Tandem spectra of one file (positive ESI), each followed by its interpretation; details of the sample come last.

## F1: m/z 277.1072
vs (60-100%) at m/z 121.0286 [C7H5O2+].
s (25-60%) at m/z 217.0864 [C13H13O3+ (C2H4O2 lost)].
m (5-25%) at m/z 121.0648 [C8H9O+], 123.0443 [C7H7O2+], 135.0807 [C9H11O+], 161.0965 [C11H13O+], 171.0807 [C12H11O+], 183.0656 [C9H11O4+ (C6H6O lost)], 189.0913 [C12H13O2+ (C3H4O3 lost)], 213.0913 [C14H13O2+ (CH2O2 + H2O lost)], 217.1230, 231.1020 [C14H15O3+ (CH2O2 lost)], 259.0969 [C15H15O4+ (H2O lost)], 277.1071 [C15H17O5+ precursor].
Annotation: Ion formula C15H17O5+; adduct and structure open. RT 5.8 min.

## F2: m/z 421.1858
vs (60-100%) at m/z 421.1857 [C22H29O8+ precursor].
s (25-60%) at m/z 403.1742 [C22H27O7+ (H2O lost)].
m (5-25%) at m/z 105.0700 [C8H9+], 107.0856 [C8H11+], 157.1014 [C12H13+], 199.1119 [C14H15O+], 241.1230 [C16H17O2+], 279.1378 [C19H19O2+], 283.1335 [C18H19O3+], 325.1442 [C20H21O4+ (C2H8O4 lost)], 343.1545 [C20H23O5+ (C2H6O3 lost)], 357.1695 [C21H25O5+ (CH2O2 + H2O lost)], 385.1632, 389.1586 [C21H25O7+ (CH4O lost)].
Annotation: Ion formula C22H29O8+; adduct and structure open. RT 6.5 min.

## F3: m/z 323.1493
vs (60-100%) at m/z 323.1491 [C17H23O6+ precursor].
s (25-60%) at m/z 109.0649 [C7H9O+], 203.1073 [C13H15O2+], 217.1230 [C14H17O2+], 231.1385 [C15H19O2+ (C2H4O4 lost)], 245.1171 [C15H17O3+ (C2H6O3 lost)], 277.1436 [C16H21O4+ (CH2O2 lost)], 287.1277 [C17H19O4+ (2 H2O lost)], 305.1387 [C17H21O5+ (H2O lost)], 305.1749.
m (5-25%) at m/z 157.1012 [C12H13+], 171.1170 [C13H15+], 259.1331 [C16H19O3+ (CH2O2 + H2O lost)], 287.1645.
Annotation: Ion formula C17H23O6+; adduct and structure open. RT 6.0 min.

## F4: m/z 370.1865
vs (60-100%) at m/z 335.1493 [C18H23O6+ (H2O + NH3 lost)], 353.1600 [C18H25O7+ (NH3 lost)].
s (25-60%) at m/z 229.1228 [C15H17O2+], 275.1284 [C16H19O4+ (C2H9NO3 lost)], 289.1435 [C17H21O4+ (CH7NO3 lost)], 307.1544 [C17H23O5+ (CH5NO2 lost)], 317.1391 [C18H21O5+ (2 H2O + NH3 lost)], 321.1343 [C17H21O6+ (CH7NO lost)].
m (5-25%) at m/z 243.1384 [C16H19O2+], 257.1177 [C16H17O3+], 271.1337 [C17H19O3+ (CH9NO4 lost)], 293.1389 [C16H21O5+ (C2H7NO2 lost)], 303.1225 [C17H19O5+ (CH9NO2 lost)], 317.1759.
Annotation: Ion C18H28NO7+, likely [M+NH4]+ of C18H24O7; structure open. RT 5.9 min.

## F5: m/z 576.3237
vs (60-100%) at m/z 117.0548 [C5H9O3+].
s (25-60%) at m/z 89.0599 [C4H9O2+], 133.0862 [C6H13O3+].
m (5-25%) at m/z 87.0443 [C4H7O2+], 103.0756 [C5H11O2+], 147.1018 [C7H15O3+], 161.0813 [C7H13O4+], 177.1128 [C8H17O4+], 191.1284 [C9H19O4+].
w (0-5%) at m/z 95.0492, 101.0601 [C5H9O2+], 109.0652 [C7H9O+], 172.1332, 576.3237 [C24H50NO14+ precursor].
Annotation: Ion C24H50NO14+, likely [M+NH4]+ of C24H46O14; structure open. Class: Carboxylic acids and derivatives. RT 5.8 min.
Structure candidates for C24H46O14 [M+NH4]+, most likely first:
O=C(O)CCOCCOCCOCCOCCOCCOCCOCCOCCOCCOCCC(=O)O (0.24)
COC(=O)COCCOCCOCCOCCOCCOCCOCCOCCOCCOCC(=O)OC (0.22)
other (0.54)

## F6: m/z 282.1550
vs (60-100%) at m/z 99.0442 [C5H7O2+], 117.0548 [C5H9O3+].
m (5-25%) at m/z 87.0443 [C4H7O2+], 131.0705 [C6H11O3+], 265.1289 [C11H21O7+ (NH3 lost)].
w (0-5%) at m/z 103.0757, 123.0806, 161.0814, 173.0814, 233.1024, 250.1073, 251.1129 [C10H19O7+ (CH5N lost)], 264.1234, 265.1545.
Annotation: Ion C11H24NO7+, likely [M+NH4]+ of C11H20O7; structure open. RT 4.6 min.

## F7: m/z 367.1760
vs (60-100%) at m/z 243.1378 [C16H19O2+], 271.1332 [C17H19O3+ (C2H8O4 lost)], 303.1597 [C18H23O4+ (CH2O2 + H2O lost)], 331.1545 [C19H23O5+ (2 H2O lost)], 349.1654 [C19H25O6+ (H2O lost)], 367.1746 [C19H27O7+ precursor].
s (25-60%) at m/z 109.0648 [C7H9O+], 187.1119 [C13H15O+], 201.1278 [C14H17O+], 229.1228 [C15H17O2+], 285.1487 [C18H21O3+ (CH6O4 lost)], 289.1437 [C17H21O4+ (C2H6O3 lost)], 317.1393 [C18H21O5+ (CH6O2 lost)], 350.1661.
Annotation: Ion formula C19H27O7+; adduct and structure open. RT 6.2 min.

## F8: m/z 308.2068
vs (60-100%) at m/z 89.0599 [C4H9O2+], 99.0806 [C6H11O+], 141.0912 [C8H13O2+], 151.0968 [C6H15O4+].
s (25-60%) at m/z 133.0862 [C6H13O3+].
m (5-25%) at m/z 81.0702 [C6H9+], 87.0443 [C4H7O2+], 109.0650 [C7H9O+], 153.0913 [C9H13O2+], 171.1019, 259.1542 [C13H23O5+ (CH7NO lost)].
w (0-5%) at m/z 99.0442, 107.0704, 291.1821.
Annotation: Ion C14H30NO6+, likely [M+NH4]+ of C14H26O6; structure open. RT 6.1 min.

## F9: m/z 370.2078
vs (60-100%) at m/z 99.0443 [C5H7O2+], 117.0548 [C5H9O3+].
s (25-60%) at m/z 87.0443 [C4H7O2+].
m (5-25%) at m/z 131.0706 [C6H11O3+], 161.0814 [C7H13O4+], 271.1327, 275.1276, 289.1432, 307.1536, 317.1383, 335.1118, 335.1488, 353.1221, 353.1596.
Annotation: Ion C15H32NO9+, likely [M+NH4]+ of C15H28O9; structure open. RT 5.2 min.
Structure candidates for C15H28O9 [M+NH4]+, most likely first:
COC(=O)CCOCCOCCOCCOCCOCCC(=O)O (0.09)
COC(=O)CCOCCOCCOCCOCCOCC(=O)OC (0.04)
other (0.87)

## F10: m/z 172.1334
vs (60-100%) at m/z 95.0857 [C7H11+ (C2H7NO2 lost)].
s (25-60%) at m/z 123.0806 [C8H11O+ (CH7NO lost)], 172.1334 [C9H18NO2+ precursor].
m (5-25%) at m/z 79.0546 [C6H7+ (C3H11NO2 lost)], 81.0702 [C6H9+ (C3H9NO2 lost)], 98.0966 [C6H12N+ (C3H6O2 lost)], 109.1017 [C8H13+ (CH5NO2 lost)], 130.0654, 130.9669, 140.1073 [C8H14NO+ (CH4O lost)], 148.9775, 154.0860, 155.1070 [C9H15O2+ (NH3 lost)].
w (0-5%) at m/z 113.0599.
Annotation: Ion formula C9H18NO2+; adduct and structure open. RT 4.9 min.

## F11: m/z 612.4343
vs (60-100%) at m/z 210.1494 [C12H20NO2+].
s (25-60%) at m/z 612.4376 [C31H58N5O7+ precursor].
m (5-25%) at m/z 100.1123 [C6H14N+], 128.0709 [C6H10NO2+], 182.1541 [C11H20NO+], 209.1653 [C12H21N2O+], 227.1755 [C12H23N2O2+], 228.1600 [C12H22NO3+], 336.2265, 337.2119 [C18H29N2O4+], 369.2403 [C19H33N2O5+], 485.3682, 594.4205, 595.4077 [C31H55N4O7+ (NH3 lost)].
Annotation: Ion C31H58N5O7+, likely [M+H]+ of C31H57N5O7; structure open. RT 5.5 min.

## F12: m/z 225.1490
vs (60-100%) at m/z 121.1014 [C9H13+].
s (25-60%) at m/z 207.1383 [C13H19O2+ (H2O lost)].
m (5-25%) at m/z 149.0964 [C10H13O+ (C3H8O2 lost)], 161.1328 [C12H17+ (CH2O2 + H2O lost)], 179.1433 [C12H19O+ (CH2O2 lost)], 225.1488 [C13H21O3+ precursor].
w (0-5%) at m/z 95.0856 [C7H11+], 105.0701 [C8H9+], 107.0857 [C8H11+], 109.1014 [C8H13+], 119.0857 [C9H11+], 123.0807 [C8H11O+], 123.1170 [C9H15+], 165.0913 [C10H13O2+ (C3H8O lost)].
Annotation: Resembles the [M+H]+ spectrum of 2-Methyl-3-methoxy-4-phenylbutyric acid (COC(Cc1ccccc1)C(C)C(=O)O, m/z 209.1172); the precursor differs by +CH4. Formula C13H20O3, [M+H]+. The scaffold is a hypothesis. RT 6.6 min.

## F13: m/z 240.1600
vs (60-100%) at m/z 204.1388 [C13H18NO+ (2 H2O lost)], 222.1492 [C13H20NO2+ (H2O lost)].
s (25-60%) at m/z 222.1147, 240.1569 [C13H22NO3+ precursor].
m (5-25%) at m/z 84.0811 [C5H10N+], 94.0654 [C6H8N+], 96.0810 [C6H10N+], 126.0917 [C7H12NO+], 145.1015 [C11H13+ (C2H9NO3 lost)], 159.1172 [C12H15+ (CH7NO3 lost)], 176.1434 [C12H18N+ (CH2O2 + H2O lost)], 180.1015 [C10H14NO2+ (C3H8O lost)], 208.0970, 223.0971.
Annotation: Ion formula C13H22NO3+; adduct and structure open. RT 4.3 min.

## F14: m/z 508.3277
vs (60-100%) at m/z 508.3284 [C28H46NO7+ precursor].
s (25-60%) at m/z 110.0966 [C7H12N+], 490.3174 [C28H44NO6+ (H2O lost)].
m (5-25%) at m/z 93.0705 [C7H9+], 434.3269 [C26H44NO4+ (C2H2O3 lost)], 472.3055 [C28H42NO5+ (2 H2O lost)].
w (0-5%) at m/z 81.0704, 95.0858 [C7H11+], 107.0860, 109.0652 [C7H9O+], 135.0809, 416.3177, 473.1729, 473.2292.
Annotation: Ion formula C28H46NO7+; adduct and structure open. RT 6.3 min.

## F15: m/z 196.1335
vs (60-100%) at m/z 178.1229 [C11H16NO+ (H2O lost)], 196.1336 [C11H18NO2+ precursor].
m (5-25%) at m/z 113.9640, 128.1184, 132.0440, 150.0915 [C9H12NO+ (C2H6O lost)], 164.1074 [C10H14NO+ (CH4O lost)].
w (0-5%) at m/z 98.0602 [C5H8NO+ (C6H10O lost)], 122.0601, 122.0965, 123.0384, 131.9744, 136.0756 [C8H10NO+ (C3H8O lost)], 164.0709.
Annotation: Ion formula C11H18NO2+; adduct and structure open. RT 6.0 min.

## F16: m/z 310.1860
vs (60-100%) at m/z 115.0756 [C6H11O2+], 117.0547 [C5H9O3+].
s (25-60%) at m/z 161.0811 [C7H13O4+].
w (0-5%) at m/z 83.0494, 127.0754, 135.0653, 261.1336.
Annotation: Tentative composition C13H28NO7+. RT 6.4 min.

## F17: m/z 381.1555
vs (60-100%) at m/z 89.0599 [C4H9O2+].
s (25-60%) at m/z 133.0862 [C6H13O3+].
m (5-25%) at m/z 90.0632, 134.0896, 144.0773, 166.0904, 177.1127 [C8H17O4+], 188.1035, 283.1755, 381.1537 [C19H25O8+ precursor].
w (0-5%) at m/z 80.0547, 317.1389 [C18H21O5+ (CH2O2 + H2O lost)], 345.1335 [C19H21O6+ (2 H2O lost)], 363.1469.
Annotation: Ion C19H25O8+, likely [M+H]+ of C19H24O8; structure open. RT 5.0 min.

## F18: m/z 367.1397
vs (60-100%) at m/z 178.0991 [C11H14O2+•], 349.1275 [C18H21O7+ (H2O lost)], 367.1395 [C18H23O8+ precursor].
s (25-60%) at m/z 215.1071 [C14H15O2+], 229.1224 [C15H17O2+], 243.1019 [C15H15O3+], 257.1180 [C16H17O3+], 261.1138, 285.1127 [C17H17O4+ (CH6O4 lost)], 303.1245, 321.1351 [C17H21O6+ (CH2O2 lost)], 331.1180 [C18H19O6+ (2 H2O lost)], 331.1558, 349.1692.
Annotation: Ion formula C18H23O8+; adduct and structure open. RT 4.7 min.

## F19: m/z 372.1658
vs (60-100%) at m/z 337.1284 [C17H21O7+ (H2O + NH3 lost)].
s (25-60%) at m/z 89.0599 [C4H9O2+], 231.1025 [C14H15O3+], 273.1133 [C16H17O4+ (CH9NO4 lost)], 277.1075 [C15H17O5+ (C2H9NO3 lost)], 291.1233 [C16H19O5+ (CH7NO3 lost)], 309.1328 [C16H21O6+ (CH5NO2 lost)], 319.1179 [C17H19O6+ (2 H2O + NH3 lost)], 319.1545, 337.1652, 355.1395 [C17H23O8+ (NH3 lost)].
m (5-25%) at m/z 245.1174 [C15H17O3+], 263.1283 [C15H19O4+], 301.1437.
Annotation: Ion C17H26NO8+, likely [M+NH4]+ of C17H22O8; structure open. RT 4.7 min.

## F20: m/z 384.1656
vs (60-100%) at m/z 331.1549, 349.1286 [C18H21O7+ (H2O + NH3 lost)], 349.1660, 367.1392 [C18H23O8+ (NH3 lost)].
s (25-60%) at m/z 229.1227 [C15H17O2+], 257.1180 [C16H17O3+], 275.1283 [C16H19O4+], 285.1127 [C17H17O4+ (CH9NO4 lost)], 285.1488, 303.1229 [C17H19O5+ (CH7NO3 lost)], 303.1596, 321.1339 [C17H21O6+ (CH5NO2 lost)], 331.1179 [C18H19O6+ (2 H2O + NH3 lost)], 367.1770.
Annotation: Ion C18H26NO8+, likely [M+NH4]+ of C18H22O8; structure open. RT 5.2 min.

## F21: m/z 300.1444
vs (60-100%) at m/z 149.0237 [C8H5O3+].
s (25-60%) at m/z 265.1074 [C14H17O5+ (H2O + NH3 lost)].
m (5-25%) at m/z 207.0656 [C11H11O4+ (C3H11NO2 lost)].
w (0-5%) at m/z 177.0912, 205.0865, 219.1022, 219.1378, 237.1129, 240.1240, 247.1341, 251.0927, 265.1418, 283.1179, 283.1552.
Annotation: Ion formula C14H22NO6+; adduct and structure open. Class: Benzene and substituted derivatives. RT 5.3 min.

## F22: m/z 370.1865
vs (60-100%) at m/z 335.1498 [C18H23O6+ (H2O + NH3 lost)], 353.1605 [C18H25O7+ (NH3 lost)].
s (25-60%) at m/z 117.0548 [C5H9O3+], 131.0706 [C6H11O3+], 229.1230 [C15H17O2+], 271.1334 [C17H19O3+ (CH9NO4 lost)], 289.1439 [C17H21O4+ (CH7NO3 lost)], 307.1541 [C17H23O5+ (CH5NO2 lost)], 317.1386 [C18H21O5+ (2 H2O + NH3 lost)], 335.1121, 353.1225.
m (5-25%) at m/z 243.1379 [C16H19O2+], 307.1179 [C16H19O6+ (C2H9NO lost)], 370.1915.
Annotation: Ion C18H28NO7+, likely [M+NH4]+ of C18H24O7; structure open. RT 5.4 min.

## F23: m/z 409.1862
vs (60-100%) at m/z 409.1847 [C21H29O8+ precursor].
s (25-60%) at m/z 285.1489 [C18H21O3+], 391.1765 [C21H27O7+ (H2O lost)].
m (5-25%) at m/z 123.0808 [C8H11O+], 163.0750 [C10H11O2+], 173.0968 [C12H13O+], 211.1125 [C15H15O+], 271.1330 [C17H19O3+], 313.1435 [C19H21O4+ (C2H8O4 lost)], 327.1596 [C20H23O4+ (CH6O4 lost)], 331.1542 [C19H23O5+ (C2H6O3 lost)], 345.1715 [C20H25O5+ (CH2O2 + H2O lost)], 373.1626, 377.1631.
Annotation: Ion formula C21H29O8+; adduct and structure open. RT 6.6 min.

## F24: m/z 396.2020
vs (60-100%) at m/z 315.1597 [C19H23O4+ (CH7NO3 lost)], 343.1552 [C20H23O5+ (2 H2O + NH3 lost)], 361.1654 [C20H25O6+ (H2O + NH3 lost)], 379.1787.
s (25-60%) at m/z 297.1484 [C19H21O3+ (CH9NO4 lost)], 301.1442 [C18H21O4+ (C2H9NO3 lost)], 333.1334 [C18H21O6+ (C2H9NO lost)], 333.1709 [C19H25O5+ (CH5NO2 lost)], 361.1281, 379.1313.
m (5-25%) at m/z 255.1376 [C17H19O2+], 269.1540 [C18H21O2+], 301.1075 [C17H17O5+ (C3H13NO2 lost)], 315.1226 [C18H19O5+ (C2H11NO2 lost)].
Annotation: Ion C20H30NO7+, likely [M+NH4]+ of C20H26O7; structure open. RT 6.1 min.

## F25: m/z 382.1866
vs (60-100%) at m/z 347.1491 [C19H23O6+ (H2O + NH3 lost)], 365.1600 [C19H25O7+ (NH3 lost)].
s (25-60%) at m/z 287.1281 [C17H19O4+ (C2H9NO3 lost)], 301.1435 [C18H21O4+ (CH7NO3 lost)], 319.1543 [C18H23O5+ (CH5NO2 lost)], 329.1388 [C19H21O5+ (2 H2O + NH3 lost)], 329.1750, 333.1342 [C18H21O6+ (CH7NO lost)], 347.1868.
m (5-25%) at m/z 215.1282 [C11H19O4+], 241.1228 [C16H17O2+], 255.1388 [C17H19O2+], 257.1531 [C17H21O2+], 305.1386 [C17H21O5+ (C2H7NO2 lost)].
Annotation: Ion formula C19H28NO7+; adduct and structure open. RT 6.2 min.

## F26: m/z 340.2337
vs (60-100%) at m/z 89.0599 [C4H9O2+].
s (25-60%) at m/z 133.0861 [C6H13O3+], 155.1069 [C9H15O2+], 177.1124 [C8H17O4+], 305.1963 [C15H29O6+ (H2O + NH3 lost)].
m (5-25%) at m/z 99.0441 [C5H7O2+], 129.0911 [C7H13O2+], 305.1388, 323.1497.
w (0-5%) at m/z 83.0858, 87.0443, 259.1337, 277.1438, 287.1282.
Annotation: Ion C15H34NO7+, likely [M+NH4]+ of C15H30O7; structure open. RT 5.7 min.

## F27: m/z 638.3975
vs (60-100%) at m/z 89.0599 [C4H9O2+], 133.0862 [C6H13O3+].
m (5-25%) at m/z 87.0443 [C4H7O2+], 101.0599 [C5H9O2+], 131.0711 [C6H11O3+], 145.0863 [C7H13O3+], 177.1124 [C8H17O4+], 283.1761 [C12H27O7+], 621.3667.
w (0-5%) at m/z 99.0444, 175.0968, 189.1121, 239.1485 [C10H23O6+], 327.2017.
Annotation: Ion C27H60NO15+, likely [M+NH4]+ of C27H56O15; structure open. RT 4.4 min.
Structure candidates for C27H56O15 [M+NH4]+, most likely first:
OCCOCCOCCOCCOCCOCCOCCOCCOCCOCCOCCOCOCCOCCO (0.11)
OCCOCCOCCOCCOCCOCCOCC(O)COCCOCCOCCOCCOCCOCCO (in silico) (0.10)
other (0.79)

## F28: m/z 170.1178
vs (60-100%) at m/z 97.1013 [C7H13+ (C2H3NO2 lost)], 107.0857 [C8H11+ (CH5NO2 lost)], 125.0963 [C8H13O+ (CH3NO lost)], 170.1177 [C9H16NO2+ precursor].
s (25-60%) at m/z 79.0545 [C6H7+ (C3H9NO2 lost)], 83.0858 [C6H11+ (C3H5NO2 lost)], 124.1123 [C8H14N+ (CH2O2 lost)], 135.0806 [C9H11O+ (H2O + NH3 lost)], 142.1229 [C8H16NO+ (CO lost)].
m (5-25%) at m/z 81.0701 [C6H9+ (C3H7NO2 lost)], 86.0602 [C4H8NO+ (C5H8O lost)], 93.0700 [C7H9+ (C2H7NO2 lost)], 100.1121 [C6H14N+ (C3H2O2 lost)], 153.0912 [C9H13O2+ (NH3 lost)].
Annotation: Ion formula C9H16NO2+; adduct and structure open. Possibly formed in the source. RT 5.6 min.

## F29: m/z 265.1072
vs (60-100%) at m/z 149.0236 [C8H5O3+].
s (25-60%) at m/z 207.0655 [C11H11O4+ (C3H6O lost)].
m (5-25%) at m/z 265.1070 [C14H17O5+ precursor].
w (0-5%) at m/z 119.0858, 145.1015, 159.1174, 161.0601 [C10H9O2+], 189.0549, 191.1067, 205.0856, 219.1026, 219.1374, 247.0943, 247.1328.
Annotation: Ion formula C14H17O5+; adduct and structure open. RT 5.4 min.

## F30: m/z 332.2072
vs (60-100%) at m/z 121.0650 [C8H9O+].
s (25-60%) at m/z 89.0599 [C4H9O2+], 133.0861 [C6H13O3+], 165.0914 [C10H13O2+], 315.1805 [C16H27O6+ (NH3 lost)].
m (5-25%) at m/z 93.0701 [C7H9+], 147.0807 [C10H11O+], 195.1019, 209.1174, 255.1221 [C13H19O5+ (C3H11NO lost)], 265.1069, 269.1384 [C14H21O5+ (C2H9NO lost)], 283.1180, 297.1333.
Annotation: Ion C16H30NO6+, likely [M+NH4]+ of C16H26O6; structure open. RT 6.4 min.
Structure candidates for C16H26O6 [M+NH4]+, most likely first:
2-[2-[2-[2-(2-phenoxyethoxy)ethoxy]ethoxy]ethoxy]ethanol, OCCOCCOCCOCCOCCOc1ccccc1 (0.44)
2,5,8,11,14,17-hexaoxabicyclo[16.4.0]docosa-19,21-diene, C1=CC2OCCOCCOCCOCCOCCOC2C=C1 (0.03)
other (0.53)

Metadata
Source given for the study: environmental samples
MS platform: Q Exactive
Study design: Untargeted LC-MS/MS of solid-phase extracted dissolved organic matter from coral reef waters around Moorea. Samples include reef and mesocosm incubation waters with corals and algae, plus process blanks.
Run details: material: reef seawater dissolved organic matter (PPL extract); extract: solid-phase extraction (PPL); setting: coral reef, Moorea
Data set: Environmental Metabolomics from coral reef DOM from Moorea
